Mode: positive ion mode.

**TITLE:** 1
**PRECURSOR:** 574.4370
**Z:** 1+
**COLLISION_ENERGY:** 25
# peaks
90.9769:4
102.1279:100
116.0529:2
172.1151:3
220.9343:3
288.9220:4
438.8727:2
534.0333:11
Unknown. RT 321 s.

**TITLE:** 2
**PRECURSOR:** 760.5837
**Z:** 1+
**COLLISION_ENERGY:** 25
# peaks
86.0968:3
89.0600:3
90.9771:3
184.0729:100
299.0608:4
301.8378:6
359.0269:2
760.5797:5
phosphatidylcholine; PC 34:1; C42H82NO8P; [M+H]+. RT 325 s.
Assigned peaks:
- 760.5797 precursor
- 184.0729 C5H15NO4P+

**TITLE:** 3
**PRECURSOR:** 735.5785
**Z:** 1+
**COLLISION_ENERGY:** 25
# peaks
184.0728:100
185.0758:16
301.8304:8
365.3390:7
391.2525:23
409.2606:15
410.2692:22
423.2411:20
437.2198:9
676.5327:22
Not annotated. RT 380 s.

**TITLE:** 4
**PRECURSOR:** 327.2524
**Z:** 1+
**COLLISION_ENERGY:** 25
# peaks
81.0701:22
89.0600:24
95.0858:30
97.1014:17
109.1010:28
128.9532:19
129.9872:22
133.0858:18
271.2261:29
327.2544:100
The ion is C19H35O4+. (p = 0.97). RT 275 s.
Assigned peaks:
- 327.2544 precursor
- 271.2261 C16H31O3+ (loss of C3H4O)
- 109.1010 C8H13+
- 97.1014 C7H13+
- 95.0858 C7H11+
- 81.0701 C6H9+

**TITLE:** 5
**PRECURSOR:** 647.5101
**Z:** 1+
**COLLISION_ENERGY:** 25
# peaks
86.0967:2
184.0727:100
Likely formula C35H71N2O6P ([M+H]+, ion C35H72N2O6P+). Class: Sphingolipids. (p = 1.00). RT 380 s.
Assigned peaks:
- 184.0727 C5H15NO4P+

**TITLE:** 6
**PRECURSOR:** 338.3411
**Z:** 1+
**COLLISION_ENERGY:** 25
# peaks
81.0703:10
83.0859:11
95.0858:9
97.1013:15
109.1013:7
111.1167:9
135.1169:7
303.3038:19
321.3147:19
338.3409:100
Likely formula C22H43NO ([M+H]+, ion C22H44NO+). (p = 0.96). RT 237 s.
Assigned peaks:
- 338.3409 precursor
- 321.3147 C22H41O+ (loss of NH3)
- 303.3038 C22H39+ (loss of H2O + NH3)
- 135.1169 C10H15+
- 111.1167 C8H15+
- 109.1013 C8H13+
- 97.1013 C7H13+
- 95.0858 C7H11+
- 83.0859 C6H11+
- 81.0703 C6H9+

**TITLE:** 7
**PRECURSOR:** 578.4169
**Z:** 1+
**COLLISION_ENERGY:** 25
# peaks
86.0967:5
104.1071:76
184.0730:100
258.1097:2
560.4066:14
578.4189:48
[M+H]+ of LPC 22:1, C30H60NO7P (rule-based lipid annotation). The chain is known only by its carbons and double bonds. RT 244 s.
Assigned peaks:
- 578.4189 precursor
- 560.4066 C30H59NO6P+ (loss of H2O)
- 184.0730 C5H15NO4P+
- 104.1071 C5H14NO+
- 86.0967 C5H12N+

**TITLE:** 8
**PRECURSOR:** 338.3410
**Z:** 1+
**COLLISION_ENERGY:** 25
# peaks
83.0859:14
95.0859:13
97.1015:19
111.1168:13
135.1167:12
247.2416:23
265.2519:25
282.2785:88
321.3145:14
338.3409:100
The ion is C22H44NO+. (p = 0.95). RT 302 s.
Assigned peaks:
- 338.3409 precursor
- 321.3145 C22H41O+ (loss of NH3)
- 282.2785 C18H36NO+ (loss of C4H8)
- 265.2519 C18H33O+ (loss of C4H11N)
- 135.1167 C10H15+
- 111.1168 C8H15+
- 97.1015 C7H13+
- 95.0859 C7H11+
- 83.0859 C6H11+

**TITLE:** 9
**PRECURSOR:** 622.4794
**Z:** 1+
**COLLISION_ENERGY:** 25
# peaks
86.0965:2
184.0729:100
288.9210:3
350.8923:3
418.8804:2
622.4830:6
[M+H]+ of PC O-25:0, C33H68NO7P. (p = 0.97). RT 384 s.
Assigned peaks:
- 622.4830 precursor
- 184.0729 C5H15NO4P+

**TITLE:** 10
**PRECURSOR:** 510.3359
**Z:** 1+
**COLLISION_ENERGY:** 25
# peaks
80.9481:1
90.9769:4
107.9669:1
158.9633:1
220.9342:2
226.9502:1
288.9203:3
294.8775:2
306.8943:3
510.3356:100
No confident match or formula. RT 320 s.

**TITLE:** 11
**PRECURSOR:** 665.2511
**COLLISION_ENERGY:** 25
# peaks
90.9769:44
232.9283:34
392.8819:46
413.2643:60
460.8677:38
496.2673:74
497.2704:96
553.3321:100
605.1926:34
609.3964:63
Unassigned. RT 289 s.

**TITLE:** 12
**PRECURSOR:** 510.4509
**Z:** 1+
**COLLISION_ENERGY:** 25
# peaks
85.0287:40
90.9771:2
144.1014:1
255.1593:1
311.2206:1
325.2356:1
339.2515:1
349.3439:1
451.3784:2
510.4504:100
Lipid: CAR 24:1 (C31H59NO4, [M+H]+). RT 352 s.
Assigned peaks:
- 510.4504 precursor
- 451.3784 C28H51O4+ (loss of C3H9N)
- 85.0287 C4H5O2+

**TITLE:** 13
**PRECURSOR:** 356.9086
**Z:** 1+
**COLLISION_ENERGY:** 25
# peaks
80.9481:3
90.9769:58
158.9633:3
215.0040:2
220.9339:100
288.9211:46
Not annotated. RT 353 s.

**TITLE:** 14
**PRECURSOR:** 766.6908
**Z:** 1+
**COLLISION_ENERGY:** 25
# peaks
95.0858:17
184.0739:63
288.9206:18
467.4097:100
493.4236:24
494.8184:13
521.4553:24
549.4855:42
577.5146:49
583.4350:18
triacylglycerol; TG 44:1; C47H88O6; [M+NH4]+. Only the total of carbons and double bonds is known. RT 325 s.
Assigned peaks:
- 521.4553 C33H61O4+
- 467.4097 C29H55O4+
- 95.0858 C7H11+

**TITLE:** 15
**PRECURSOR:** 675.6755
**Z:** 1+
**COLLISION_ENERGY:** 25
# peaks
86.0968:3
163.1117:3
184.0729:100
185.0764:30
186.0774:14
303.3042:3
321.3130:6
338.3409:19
No confident match or formula. RT 391 s.

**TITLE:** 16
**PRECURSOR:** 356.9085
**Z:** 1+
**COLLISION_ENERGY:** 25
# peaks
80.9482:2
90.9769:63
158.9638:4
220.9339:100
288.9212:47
Not annotated. RT 399 s.

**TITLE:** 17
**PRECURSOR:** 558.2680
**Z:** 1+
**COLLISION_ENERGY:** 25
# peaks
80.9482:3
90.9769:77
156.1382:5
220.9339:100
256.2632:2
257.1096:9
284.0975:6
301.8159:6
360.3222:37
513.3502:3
No confident match or formula. RT 379 s.

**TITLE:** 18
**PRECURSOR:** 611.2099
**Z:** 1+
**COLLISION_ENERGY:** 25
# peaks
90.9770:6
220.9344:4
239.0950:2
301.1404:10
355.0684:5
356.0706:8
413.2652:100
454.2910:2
No confident match or formula. RT 286 s.

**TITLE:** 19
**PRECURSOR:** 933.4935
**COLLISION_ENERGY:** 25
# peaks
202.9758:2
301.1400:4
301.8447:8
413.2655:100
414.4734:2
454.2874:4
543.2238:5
Unknown. RT 285 s.

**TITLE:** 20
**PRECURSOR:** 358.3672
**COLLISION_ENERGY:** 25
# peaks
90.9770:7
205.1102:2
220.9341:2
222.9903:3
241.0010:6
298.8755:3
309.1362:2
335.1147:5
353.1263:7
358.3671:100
No confident match or formula. RT 283 s.

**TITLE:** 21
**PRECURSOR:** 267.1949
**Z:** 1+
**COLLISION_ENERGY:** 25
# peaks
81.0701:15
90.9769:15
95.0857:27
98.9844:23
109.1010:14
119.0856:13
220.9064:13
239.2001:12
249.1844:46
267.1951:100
The ion is C16H27O3+. (p = 1.00). RT 272 s.
Assigned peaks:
- 267.1951 precursor
- 249.1844 C16H25O2+ (loss of H2O)
- 239.2001 C15H27O2+ (loss of CO)
- 119.0856 C9H11+
- 109.1010 C8H13+
- 95.0857 C7H11+
- 81.0701 C6H9+

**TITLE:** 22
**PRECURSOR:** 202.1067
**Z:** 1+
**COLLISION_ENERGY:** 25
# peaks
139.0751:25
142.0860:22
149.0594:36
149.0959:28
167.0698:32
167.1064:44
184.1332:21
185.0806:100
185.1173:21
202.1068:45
The ion is C9H16NO4+. (p = 0.99). RT 259 s.
Assigned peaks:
- 202.1068 precursor
- 185.0806 C9H13O4+ (loss of NH3)
- 167.0698 C9H11O3+ (loss of H2O + NH3)
- 149.0594 C9H9O2+ (loss of 2 H2O + NH3)
- 139.0751 C8H11O2+ (loss of CH5NO2)

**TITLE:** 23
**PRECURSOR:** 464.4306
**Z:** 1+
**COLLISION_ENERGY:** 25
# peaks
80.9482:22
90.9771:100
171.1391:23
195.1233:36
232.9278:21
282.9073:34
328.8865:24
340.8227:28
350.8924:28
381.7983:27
Not annotated. RT 319 s.

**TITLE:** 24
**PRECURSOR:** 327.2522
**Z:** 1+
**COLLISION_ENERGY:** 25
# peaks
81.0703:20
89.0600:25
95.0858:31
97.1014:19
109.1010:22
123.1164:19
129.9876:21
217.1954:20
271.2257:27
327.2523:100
The ion is C19H35O4+. (p = 0.97). RT 368 s.
Assigned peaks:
- 327.2523 precursor
- 217.1954 C16H25+
- 123.1164 C9H15+
- 109.1010 C8H13+
- 97.1014 C7H13+
- 95.0858 C7H11+
- 81.0703 C6H9+

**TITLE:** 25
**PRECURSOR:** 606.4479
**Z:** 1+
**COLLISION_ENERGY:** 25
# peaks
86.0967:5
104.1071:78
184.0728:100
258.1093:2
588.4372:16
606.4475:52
lysophosphatidylcholine; LPC 24:1; C32H64NO7P; [M+H]+. The chain is known only by its carbons and double bonds. RT 362 s.
Assigned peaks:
- 606.4475 precursor
- 588.4372 C32H63NO6P+ (loss of H2O)
- 184.0728 C5H15NO4P+
- 104.1071 C5H14NO+
- 86.0967 C5H12N+

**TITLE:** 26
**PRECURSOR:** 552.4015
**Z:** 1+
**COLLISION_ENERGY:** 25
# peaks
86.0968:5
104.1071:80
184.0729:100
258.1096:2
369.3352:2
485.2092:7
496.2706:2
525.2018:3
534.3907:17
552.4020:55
Fragments are those of a lysophosphatidylcholine. Mass fits LPC 20:0, C28H58NO7P, as [M+H]+. The spectrum gives chain length, not branching or attachment site. RT 240 s.
Assigned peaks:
- 552.4020 precursor
- 534.3907 C28H57NO6P+ (loss of H2O)
- 184.0729 C5H15NO4P+
- 104.1071 C5H14NO+
- 86.0968 C5H12N+

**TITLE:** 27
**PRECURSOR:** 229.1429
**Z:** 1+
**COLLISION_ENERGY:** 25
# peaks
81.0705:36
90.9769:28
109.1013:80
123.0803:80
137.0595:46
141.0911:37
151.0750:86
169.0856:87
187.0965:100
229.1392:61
Unassigned. RT 315 s.

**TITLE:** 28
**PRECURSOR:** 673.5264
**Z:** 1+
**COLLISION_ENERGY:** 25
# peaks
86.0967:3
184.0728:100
Likely formula C37H73N2O6P ([M+H]+, ion C37H74N2O6P+). (p = 1.00). RT 390 s.
Assigned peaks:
- 184.0728 C5H15NO4P+

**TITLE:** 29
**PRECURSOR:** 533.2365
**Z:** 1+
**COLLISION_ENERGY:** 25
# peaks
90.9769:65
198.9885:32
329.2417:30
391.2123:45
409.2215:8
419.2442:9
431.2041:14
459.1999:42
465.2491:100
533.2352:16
Not annotated. RT 269 s.

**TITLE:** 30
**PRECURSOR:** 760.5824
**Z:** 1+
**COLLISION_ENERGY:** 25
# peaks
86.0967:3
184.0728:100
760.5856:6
Likely formula C42H82NO8P ([M+H]+, ion C42H83NO8P+). (p = 0.94). RT 397 s.
Assigned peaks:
- 760.5856 precursor
- 184.0728 C5H15NO4P+

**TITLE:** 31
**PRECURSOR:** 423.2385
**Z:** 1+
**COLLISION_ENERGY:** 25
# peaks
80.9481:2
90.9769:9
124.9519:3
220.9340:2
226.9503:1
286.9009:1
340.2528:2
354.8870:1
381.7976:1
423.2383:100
No confident match or formula. RT 246 s.

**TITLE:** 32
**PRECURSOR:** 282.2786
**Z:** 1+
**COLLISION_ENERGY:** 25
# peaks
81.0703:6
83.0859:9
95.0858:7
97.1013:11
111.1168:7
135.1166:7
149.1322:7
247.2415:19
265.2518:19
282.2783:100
The ion is C18H36NO+. (p = 0.99). RT 302 s.
Assigned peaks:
- 282.2783 precursor
- 265.2518 C18H33O+ (loss of NH3)
- 247.2415 C18H31+ (loss of H2O + NH3)
- 149.1322 C11H17+
- 135.1166 C10H15+
- 111.1168 C8H15+
- 97.1013 C7H13+
- 95.0858 C7H11+
- 83.0859 C6H11+
- 81.0703 C6H9+

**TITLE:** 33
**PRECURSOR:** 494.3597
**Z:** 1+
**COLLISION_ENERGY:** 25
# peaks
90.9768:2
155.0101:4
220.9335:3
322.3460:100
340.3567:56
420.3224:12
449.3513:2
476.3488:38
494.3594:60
[M+H]+ of LPE O-20:1, C25H52NO6P. (p = 0.91). RT 301 s.
Assigned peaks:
- 494.3594 precursor
- 476.3488 C25H51NO5P+ (loss of H2O)
- 340.3567 C22H46NO+
- 322.3460 C22H44N+
- 155.0101 C3H8O5P+

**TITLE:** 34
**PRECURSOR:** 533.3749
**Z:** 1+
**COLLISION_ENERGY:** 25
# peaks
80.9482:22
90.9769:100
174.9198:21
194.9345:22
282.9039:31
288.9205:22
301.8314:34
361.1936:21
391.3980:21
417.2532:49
No annotation. RT 324 s.

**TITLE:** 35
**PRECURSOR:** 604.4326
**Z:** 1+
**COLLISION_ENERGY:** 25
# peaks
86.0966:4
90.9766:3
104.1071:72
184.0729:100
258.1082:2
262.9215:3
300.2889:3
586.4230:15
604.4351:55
[M+H]+ of LPC 24:2, C32H62NO7P (rule-based lipid annotation). RT 265 s.
Assigned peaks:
- 604.4351 precursor
- 586.4230 C32H61NO6P+ (loss of H2O)
- 184.0729 C5H15NO4P+
- 104.1071 C5H14NO+

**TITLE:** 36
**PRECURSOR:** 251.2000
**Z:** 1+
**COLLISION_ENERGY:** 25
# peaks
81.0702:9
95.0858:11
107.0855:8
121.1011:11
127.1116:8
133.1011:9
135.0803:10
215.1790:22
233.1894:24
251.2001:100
The ion is C16H27O2+. (p = 1.00). RT 263 s.
Assigned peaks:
- 251.2001 precursor
- 233.1894 C16H25O+ (loss of H2O)
- 215.1790 C16H23+ (loss of 2 H2O)
- 135.0803 C9H11O+
- 133.1011 C10H13+
- 127.1116 C8H15O+
- 121.1011 C9H13+
- 107.0855 C8H11+
- 95.0858 C7H11+
- 81.0702 C6H9+

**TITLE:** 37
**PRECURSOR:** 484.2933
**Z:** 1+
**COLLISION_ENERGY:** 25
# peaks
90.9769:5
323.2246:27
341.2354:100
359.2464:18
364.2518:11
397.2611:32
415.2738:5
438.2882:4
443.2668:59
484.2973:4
No annotation. RT 269 s.

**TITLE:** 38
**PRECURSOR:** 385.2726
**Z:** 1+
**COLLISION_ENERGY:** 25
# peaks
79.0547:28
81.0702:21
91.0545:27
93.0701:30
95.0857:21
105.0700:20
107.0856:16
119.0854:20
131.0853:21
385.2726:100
The ion is C25H37O3+. (p = 1.00). RT 372 s.
Assigned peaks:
- 385.2726 precursor
- 131.0853 C10H11+
- 119.0854 C9H11+
- 107.0856 C8H11+
- 105.0700 C8H9+
- 95.0857 C7H11+
- 93.0701 C7H9+
- 91.0545 C7H7+
- 81.0702 C6H9+
- 79.0547 C6H7+

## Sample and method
Source: Homo sapiens
Instrument: ABI Sciex 6600 TripleTOF
Material: Cultured cells
Genotype: circLARP2 knockout
Strain: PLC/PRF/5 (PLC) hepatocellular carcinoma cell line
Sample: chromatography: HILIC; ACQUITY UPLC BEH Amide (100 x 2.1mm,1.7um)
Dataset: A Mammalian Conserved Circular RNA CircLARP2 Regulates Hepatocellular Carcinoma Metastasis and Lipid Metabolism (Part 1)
